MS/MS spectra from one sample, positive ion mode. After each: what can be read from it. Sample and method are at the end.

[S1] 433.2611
mz[70.065] = 1000 (C4H8N+)
mz[72.081] = 43 (C4H10N+)
mz[84.081] = 30
mz[112.076] = 971 (C6H10NO+)
mz[183.149] = 202 (C10H19N2O+)
mz[211.144] = 248 (C11H19N2O2+)
mz[225.139] = 131
mz[280.203] = 25
mz[336.208] = 472 (C18H27FN3O2+)
mz[433.261] = 851 (C23H34FN4O3+ precursor)
-> [M+H]+ of C23H33FN4O3: CC(C)C(NC(=O)C1CCN(C(=O)C2CCCN2)CC1)C(=O)NCc1ccc(F)cc1, or an isomer much like it. Class: Carboxylic acids and derivatives. Estimated probability 0.93. Retention time: 419 s.
Candidates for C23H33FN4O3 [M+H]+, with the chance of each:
CC(C)C(NC(=O)C1CCN(C(=O)C2CCCN2)CC1)C(=O)NCc1ccc(F)cc1, p=35%
none of these, p=65%

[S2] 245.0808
mz[156.057] = 27
mz[201.054] = 497 (C12H9O3+)
mz[215.033] = 53 (C12H7O4+)
mz[230.057] = 1000 (C13H10O4+•)
mz[245.081] = 864 (C14H13O4+ precursor)
-> Composition C14H13O4+; not identified further. Estimated probability 1.00. Retention time: 437 s.

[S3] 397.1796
mz[91.054] = 51 (C7H7+)
mz[109.065] = 104 (C7H9O+)
mz[112.076] = 186 (C6H10NO+)
mz[119.060] = 110 (C7H7N2+)
mz[139.021] = 41 (C7H7OS+)
mz[142.086] = 37
mz[144.102] = 1000 (C7H14NO2+)
mz[155.016] = 591 (C7H7O2S+)
mz[226.089] = 701 (C11H16NO2S+)
mz[397.175] = 129 (C19H29N2O5S+ precursor)
-> Ion C19H29N2O5S+, likely [M+H]+ of C19H28N2O5S; structure open. Class: Carboxylic acids and derivatives. Estimated probability 1.00. Retention time: 423 s.
Candidates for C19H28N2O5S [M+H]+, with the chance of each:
COC(=O)C1CCN(C(=O)C(NS(=O)(=O)c2ccc(C)cc2)C(C)C)CC1 (in silico), p=21%
none of these, p=79%

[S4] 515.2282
mz[121.065] = 135
mz[147.055] = 523 (C8H7N2O+)
mz[163.123] = 371 (C10H15N2+)
mz[189.102] = 112 (C11H13N2O+)
mz[191.118] = 119 (C11H15N2O+)
mz[217.097] = 541 (C12H13N2O2+)
mz[244.108] = 525 (C13H14N3O2+)
mz[308.176] = 168 (C19H22N3O+)
mz[336.170] = 1000 (C20H22N3O2+)
mz[364.165] = 145
-> Level 3: C29H30N4O5 | [M+H]+ | c1cccc2c1N(C(=O)NC(Cc1ccccc1)C(=O)NC(C(=O)O)c1ccccc1)C(C(C)C)C(=O)N2 or isomer. Retention time: 443 s.

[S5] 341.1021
mz[135.044] = 184 (C8H7O2+)
mz[179.071] = 61 (C10H11O3+)
mz[271.096] = 67 (C16H15O4+)
mz[284.066] = 44
mz[292.077] = 45
mz[299.091] = 1000 (C17H15O5+)
mz[300.098] = 54
mz[308.069] = 41
mz[323.092] = 117
mz[341.101] = 467 (C19H17O6+ precursor)
-> Composition C19H17O6+; not identified further. Estimated probability 0.99. Retention time: 417 s.

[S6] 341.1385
mz[119.049] = 465 (C8H7O+)
mz[135.044] = 987 (C8H7O2+)
mz[147.044] = 354 (C9H7O2+)
mz[149.059] = 264 (C9H9O2+)
mz[165.055] = 173 (C9H9O3+)
mz[179.070] = 611 (C10H11O3+)
mz[295.061] = 188
mz[299.091] = 441 (C17H15O5+)
mz[300.100] = 862 (C17H16O5+•)
mz[341.139] = 1000 (C20H21O5+ precursor)
-> Composition C20H21O5+; not identified further. Class: 2-arylbenzofuran flavonoids. Estimated probability 1.00. Retention time: 421 s.

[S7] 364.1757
mz[82.065] = 274 (C5H8N+)
mz[112.076] = 139 (C6H10NO+)
mz[128.071] = 1000 (C6H10NO2+)
mz[130.086] = 233 (C6H12NO2+)
mz[142.086] = 473 (C7H12NO2+)
mz[170.081] = 158 (C8H12NO3+)
mz[207.102] = 257 (C12H15O3+)
mz[294.133] = 409 (C15H20NO5+)
mz[318.169] = 124 (C18H24NO4+)
mz[364.175] = 813 (C19H26NO6+ precursor)
-> Ion C19H26NO6+, likely [M+H]+ of C19H25NO6; structure open. Estimated probability 1.00. Retention time: 427 s.

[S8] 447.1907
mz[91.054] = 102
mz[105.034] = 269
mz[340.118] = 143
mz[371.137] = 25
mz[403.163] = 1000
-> No annotation. Retention time: 430 s.

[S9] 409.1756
mz[106.065] = 186 (C7H8N+)
mz[127.063] = 332
mz[130.065] = 503 (C9H8N+)
mz[148.075] = 942 (C9H10NO+)
mz[191.070] = 301 (C11H11O3+)
mz[217.086] = 583 (C13H13O3+)
mz[230.090] = 137 (C9H14N2O5+•)
mz[245.081] = 836 (C14H13O4+)
mz[262.107] = 448 (C14H16NO4+)
mz[316.117] = 1000 (C17H18NO5+)
-> Ion C23H25N2O5+, likely [M+H]+ of C23H24N2O5; structure open. Estimated probability 0.96. Retention time: 437 s.

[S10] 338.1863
mz[120.081] = 666 (C8H10N+ phenylalanine immonium)
mz[131.049] = 24 (C9H7O+)
mz[148.076] = 167 (C9H10NO+)
mz[191.118] = 1000 (C11H15N2O+)
mz[219.113] = 43 (C12H15N2O2+)
mz[338.187] = 167 (C20H24N3O2+ precursor)
-> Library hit: NC(Cc1ccccc1)C(=O)N1CC2CC(C1)c1cccc(=O)n1C2; C20H23N3O2; [M+H]+. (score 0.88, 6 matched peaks). Retention time: 430 s.

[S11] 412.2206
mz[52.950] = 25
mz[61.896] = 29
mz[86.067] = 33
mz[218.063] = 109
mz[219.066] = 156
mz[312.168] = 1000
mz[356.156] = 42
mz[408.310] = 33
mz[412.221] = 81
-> Unassigned. Retention time: 440 s.

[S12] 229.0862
mz[141.070] = 1000 (C11H9+)
mz[145.064] = 185 (C10H9O+)
mz[158.833] = 37
mz[168.057] = 41
mz[169.064] = 376 (C12H9O+)
mz[173.095] = 43
mz[187.075] = 65 (C12H11O2+)
mz[197.060] = 749 (C13H9O2+)
mz[201.091] = 62 (C13H13O2+)
mz[229.086] = 324 (C14H13O3+ precursor)
-> Composition C14H13O3+; not identified further. Possibly formed in the source. Estimated probability 1.00. Retention time: 422 s.

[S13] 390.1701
mz[67.055] = 105 (C5H7+)
mz[95.085] = 723 (C7H11+)
mz[239.070] = 821 (C15H11O3+)
mz[251.070] = 323 (C16H11O3+)
mz[274.107] = 76 (C15H16NO4+)
mz[279.066] = 317 (C17H11O4+)
mz[296.092] = 1000 (C17H14NO4+)
mz[308.092] = 63 (C18H14NO4+)
mz[330.170] = 90
mz[390.170] = 365 (C24H24NO4+ precursor)
-> Best ion formula, uncertain: C24H24NO4+. Estimated probability 0.79. Retention time: 429 s.

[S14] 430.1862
mz[70.065] = 361
mz[98.060] = 131 (C5H8NO+)
mz[116.071] = 83 (C5H10NO2+)
mz[128.071] = 467 (C6H10NO2+)
mz[156.066] = 753 (C7H10NO3+)
mz[219.065] = 976 (C12H11O4+)
mz[259.060] = 119 (C14H11O5+)
mz[271.086] = 94
mz[374.123] = 1000 (C19H20NO7+)
mz[430.187] = 301 (C23H28NO7+ precursor)
-> C23H27NO7, [M+H]+: C1CCC(C(=O)O)N1C(=O)COc1cc2c(c3oc(=O)c(C)c(C)c13)CCC(C)(C)O2 or an isomer (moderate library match). Retention time: 433 s.

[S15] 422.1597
mz[91.054] = 48 (C7H7+)
mz[120.081] = 1000 (C8H10N+)
mz[146.096] = 272 (C10H12N+)
mz[166.086] = 91 (C9H12NO2+)
mz[192.102] = 49 (C11H14NO2+)
mz[201.091] = 201 (C13H13O2+)
mz[203.070] = 131 (C12H11O3+)
mz[229.086] = 944 (C14H13O3+)
mz[376.155] = 219 (C23H22NO4+)
mz[422.161] = 92 (C24H24NO6+ precursor)
-> [M+H]+ of C24H23NO6: CC(Oc1ccc2c3c(c(=O)oc2c1)CCC3)C(=O)NC(Cc1ccccc1)C(=O)O, or an isomer much like it. Class: Carboxylic acids and derivatives. Estimated probability 0.92. Retention time: 430 s.
Candidates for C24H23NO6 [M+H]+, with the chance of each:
CC(Oc1ccc2c3c(c(=O)oc2c1)CCC3)C(=O)NC(Cc1ccccc1)C(=O)O, p=31%
none of these, p=69%

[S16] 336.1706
mz[119.060] = 218 (C7H7N2+)
mz[135.055] = 139 (C7H7N2O+)
mz[147.055] = 1000 (C8H7N2O+)
mz[163.123] = 826 (C10H15N2+)
mz[179.045] = 128
mz[189.102] = 291 (C11H13N2O+)
mz[217.097] = 443 (C12H13N2O2+)
mz[244.108] = 318 (C13H14N3O2+)
mz[265.169] = 188 (C18H21N2+)
mz[308.175] = 207 (C19H22N3O+)
-> Composition C20H22N3O2+; not identified further. Estimated probability 0.97. Retention time: 442 s.

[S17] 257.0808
mz[103.054] = 45 (C8H7+)
mz[131.049] = 399 (C9H7O+)
mz[140.068] = 22
mz[151.039] = 22 (C8H7O3+)
mz[153.018] = 562 (C7H5O4+)
mz[171.029] = 22
mz[173.059] = 24 (C11H9O2+)
mz[191.070] = 17 (C11H11O3+)
mz[215.070] = 17 (C13H11O3+)
mz[257.081] = 1000 (C15H13O4+ precursor)
-> C15H12O4, seen as [M+H]+. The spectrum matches Pinocembrin, c12cc(O)cc(O)c1C(=O)CC(c1ccccc1)O2 (MSI level 2). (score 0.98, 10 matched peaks). Retention time: 446 s.

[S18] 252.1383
mz[103.054] = 78 (C8H7+)
mz[105.070] = 248 (C8H9+)
mz[131.049] = 1000 (C9H7O+)
mz[252.138] = 230 (C17H18NO+ precursor)
-> Composition C17H18NO+; not identified further. Class: Cinnamic acids and derivatives. Estimated probability 1.00. Retention time: 443 s.

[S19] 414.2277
mz[121.101] = 178 (C9H13+)
mz[136.112] = 101 (C9H14N+)
mz[137.120] = 345
mz[138.128] = 1000 (C9H16N+)
mz[164.144] = 145 (C11H18N+)
mz[193.146] = 746 (C12H19NO+•)
mz[211.157] = 75
mz[231.101] = 313 (C14H15O3+)
mz[276.123] = 98 (C15H18NO4+)
mz[396.216] = 398 (C24H30NO4+)
-> C24H31NO5, [M+H]+: c1c(CC)c2ccc(OC(C)C(=O)N3CCC4(O)CCCCC4C3)c(C)c2oc1=O or an isomer (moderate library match). Ambiguous: Cc1c(C)c2ccc(OC(C)C(=O)N3CCC4(O)CCCCC4C3)c(C)c2oc1=O fits too. Retention time: 419 s.

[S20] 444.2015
mz[82.065] = 288
mz[128.070] = 838 (C6H10NO2+)
mz[130.086] = 173 (C6H12NO2+)
mz[142.086] = 273 (C7H12NO2+)
mz[170.081] = 1000 (C8H12NO3+)
mz[231.065] = 134 (C13H11O4+)
mz[259.060] = 173 (C14H11O5+)
mz[274.120] = 70
mz[388.139] = 448 (C20H22NO7+)
mz[444.201] = 695 (C24H30NO7+ precursor)
-> [M+H]+ of C24H29NO7; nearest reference Cc1c(C)c2c(OCC(=O)N3CCC(C(=O)O)CC3)cc3c(c2oc1=O)CCC(C)(C)O3, or a close isomer. Belongs to Phenylpropanoids and polyketides / Coumarins and derivatives. Retention time: 447 s.

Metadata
Mass spectrometer: Q Exactive
Preparation in this study: Natural product library mixture, with and without UV exposure, analysed by LC-MS on a Q Exactive.
Material: natural products mixture
Treatment: UV light exposure
Project: NIH Natural products mixture exposed to UV light
